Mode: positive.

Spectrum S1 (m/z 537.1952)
strong (>30%): 280.0923 [C8H20NNaO6P+] 104.1071 [C5H14NO+ choline] 196.8780 221.0186 180.9044
medium (5-30%): 212.8519 86.0965 [C5H12N+] 201.9339 [C4N2O4P2+•] 112.8959 164.9303
Assignment: Glycero-3-phosphocholine, C[N+](C)(C)CCOP(=O)([O-])OCC(O)CO; C8H20NO6P, [2M+Na]+. No standard was run. Class: Glycerophospholipids. This ion alone may not settle the call. RT 16 s.

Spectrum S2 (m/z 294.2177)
strong (>30%): 72.0809 [C4H10N+] 206.1178 [C12H16NO2+ loss of C4H12N2] 107.0492 294.2177 [C16H28N3O2+ precursor] 277.1913 [C16H25N2O2+ loss of NH3]
medium (5-30%): 223.1443 [C12H19N2O2+ loss of C4H9N] 149.0599 [C9H9O2+ loss of C7H19N3] 84.0809
weak (<5%): 100.0759 58.0654
Assignment: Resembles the [M+H]+ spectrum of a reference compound (NCCCCNCCCNC(=O)C=Cc1ccccc1, m/z 276.2070); the precursor differs by +H2O. Ion formula C16H28N3O2+. Treat the relationship as a lead only. RT 32 s.

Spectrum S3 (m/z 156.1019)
strong (>30%): 112.0757 [C6H10NO+ loss of C2H4O] 112.1121 [C7H14N+ loss of CO2] 106.9920 70.0652 [C4H8N+ loss of C4H6O2] 111.9684 125.0025 84.0808 [C5H10N+ loss of C3H4O2] 97.0076 98.0602 [C5H8NO+ loss of C3H6O]
medium (5-30%): 78.9970
Assignment: Composition C8H14NO2+; not identified further. RT 58 s.
Candidates for C8H15NO3 [M+H-H2O]+, with the chance of each: 0.06 CC(=O)CC(C)NC(C)C(=O)O | 0.05 N-acetyl-l-leucine, CC(=O)NC(CC(C)C)C(=O)O | 0.89 none of these

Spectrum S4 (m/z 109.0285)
strong (>30%): 81.0336 [C5H5O+ loss of CO] 67.0544 53.0390 [C4H5+ loss of C2O2]
medium (5-30%): 81.0700 109.0285 [C6H5O2+ precursor] 90.9034 79.0543 82.0652
weak (<5%): 55.0546
Assignment: Composition C6H5O2+; not identified further. RT 74 s.
Candidates, with the chance of each: 0.43 5-Hydroxymethyl-2-furancarboxaldehyde, O=Cc1ccc(CO)o1 as [M+H-H2O]+ | 0.04 1,4-benzoquinone, O=C1C=CC(=O)C=C1 as [M+H]+ | 0.53 none of these

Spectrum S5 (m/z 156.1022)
strong (>30%): 112.0758 [C6H10NO+ loss of C2H4O] 106.9921 112.1121 [C7H14N+ loss of CO2] 111.9684 125.0026 70.0653 [C4H8N+ loss of C4H6O2] 97.0077 78.9971 84.0809 [C5H10N+ loss of C3H4O2] 98.0601 [C5H8NO+ loss of C3H6O]
Assignment: Composition C8H14NO2+; not identified further. RT 79 s.
Candidates for C8H15NO3 [M+H-H2O]+, with the chance of each: 0.06 CC(=O)CC(C)NC(C)C(=O)O | 0.05 N-acetyl-l-leucine, CC(=O)NC(CC(C)C)C(=O)O | 0.89 none of these

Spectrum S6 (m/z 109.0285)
strong (>30%): 81.0336 [C5H5O+ loss of CO] 67.0544 53.0390 [C4H5+ loss of C2O2]
medium (5-30%): 81.0700 90.9033 109.0285 [C6H5O2+ precursor] 79.0544
weak (<5%): 55.0547 82.0651
Assignment: Composition C6H5O2+; not identified further. RT 120 s.
Candidates, with the chance of each: 0.43 5-Hydroxymethyl-2-furancarboxaldehyde, O=Cc1ccc(CO)o1 as [M+H-H2O]+ | 0.04 1,4-benzoquinone, O=C1C=CC(=O)C=C1 as [M+H]+ | 0.53 none of these

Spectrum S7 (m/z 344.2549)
strong (>30%): 86.0965 [C5H12N+] 72.0809 [C4H10N+] 70.0653 [C4H8N+] 185.1651 [C10H21N2O+ loss of C7H13NO3] 213.1599 [C11H21N2O2+ loss of C6H13NO2]
medium (5-30%): 84.0808 [C5H10N+] 84.0445 [C4H6NO+] 116.0706 [C5H10NO2+] 85.0285 [C4H5O2+] 110.0714 [C5H8N3+]
Assignment: Ion C17H34N3O4+, likely [M+H]+ of C17H33N3O4; structure open. RT 147 s.

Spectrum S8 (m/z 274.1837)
strong (>30%): 137.1326 [C10H17+ loss of C4H11NO2S] 81.0700 [C6H9+ loss of C8H19NO2S] 95.0856 [C7H11+ loss of C7H17NO2S] 179.1432 [C12H19O+ loss of C2H9NOS] 161.1326 [C12H17+ loss of C2H11NO2S] 257.1573 [C14H25O2S+ loss of NH3] 67.0544 [C5H7+] 121.0285
medium (5-30%): 119.0857 [C9H11+ loss of C5H17NO2S] 135.1170 [C10H15+ loss of C4H13NO2S]
Assignment: Composition C14H28NO2S+; not identified further. RT 160 s.

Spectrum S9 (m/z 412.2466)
strong (>30%): 184.0736 [C5H15NO4P+] 104.1071 [C5H14NO+] 86.0965 [C5H12N+] 412.2469 [C18H39NO7P+ precursor]
medium (5-30%): 125.0000 [C2H6O4P+] 60.0811 [C3H10N+] 70.0652 [C4H8N+] 394.2352 [C18H37NO6P+ loss of H2O]
weak (<5%): 229.1801 [C13H25O3+ loss of C5H14NO4P] 81.0699 [C6H9+]
Assignment: LPC 10:0, C18H38NO7P, [M+H]+; lysophosphatidylcholine by its class-specific fragments. The spectrum gives chain length, not branching or attachment site. RT 160 s.

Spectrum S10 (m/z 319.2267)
strong (>30%): 301.2161 [C20H29O2+ loss of H2O] 319.2254 [C20H31O3+ precursor] 131.0857 [C10H11+ loss of C10H20O3] 105.0700 [C8H9+] 67.0544 [C5H7+] 91.0543 [C7H7+]
medium (5-30%): 275.2010 [C18H27O2+ loss of C2H4O] 79.0543 [C6H7+] 81.0700 [C6H9+] 93.0700 [C7H9+]
Assignment: Composition C20H31O3+; not identified further. RT 161 s.

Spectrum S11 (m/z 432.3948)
strong (>30%): 432.3947 [C27H50N3O+ precursor] 72.0809 [C4H10N+]
medium (5-30%): 112.1122 [C7H14N+] 84.0808 [C5H10N+] 415.3682 [C27H47N2O+ loss of NH3] 344.2951 [C23H38NO+ loss of C4H12N2] 58.0655 [C3H8N+] 91.0544 [C7H7+] 358.3107 [C24H40NO+ loss of C3H10N2] 67.0544 [C5H7+]
Assignment: Ion C27H50N3O+, likely [M+H]+ of C27H49N3O; structure open. RT 165 s.

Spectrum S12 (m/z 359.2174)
strong (>30%): 162.1278 [C11H16N+ loss of C6H15NO6] 282.1701 [C15H24NO4+ loss of C2H7NO2] 359.2184 [C17H31N2O6+ precursor] 180.1384 [C11H18NO+ loss of C6H13NO5]
medium (5-30%): 79.0543 [C6H7+] 93.0699 [C7H9+] 135.1168 [C10H15+] 81.0700 [C6H9+] 106.0652 [C7H8N+] 222.1490 [C13H20NO2+ loss of C4H11NO4]
Assignment: Ion C17H31N2O6+, likely [M+NH4]+ of C17H27NO6; structure open. RT 168 s.

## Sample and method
Organism or sample type: Mus musculus
Mass spectrometer: Q Exactive
Preparation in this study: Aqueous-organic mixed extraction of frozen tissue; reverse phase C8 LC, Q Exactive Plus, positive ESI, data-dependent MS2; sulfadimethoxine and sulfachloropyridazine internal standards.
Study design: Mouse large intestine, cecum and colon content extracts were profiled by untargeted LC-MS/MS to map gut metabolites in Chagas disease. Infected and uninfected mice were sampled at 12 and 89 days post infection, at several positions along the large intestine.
Sample metadata: treatment: Trypanosoma cruzi infection; health: Chagas disease; method: reverse phase C8, positive ESI, Q Exactive Plus, ddMS2; time: 12 days post infection; setting: 2.5 cm from anus; material: large intestine tissue
Study: Mice GIMap Large-Intestine Positive
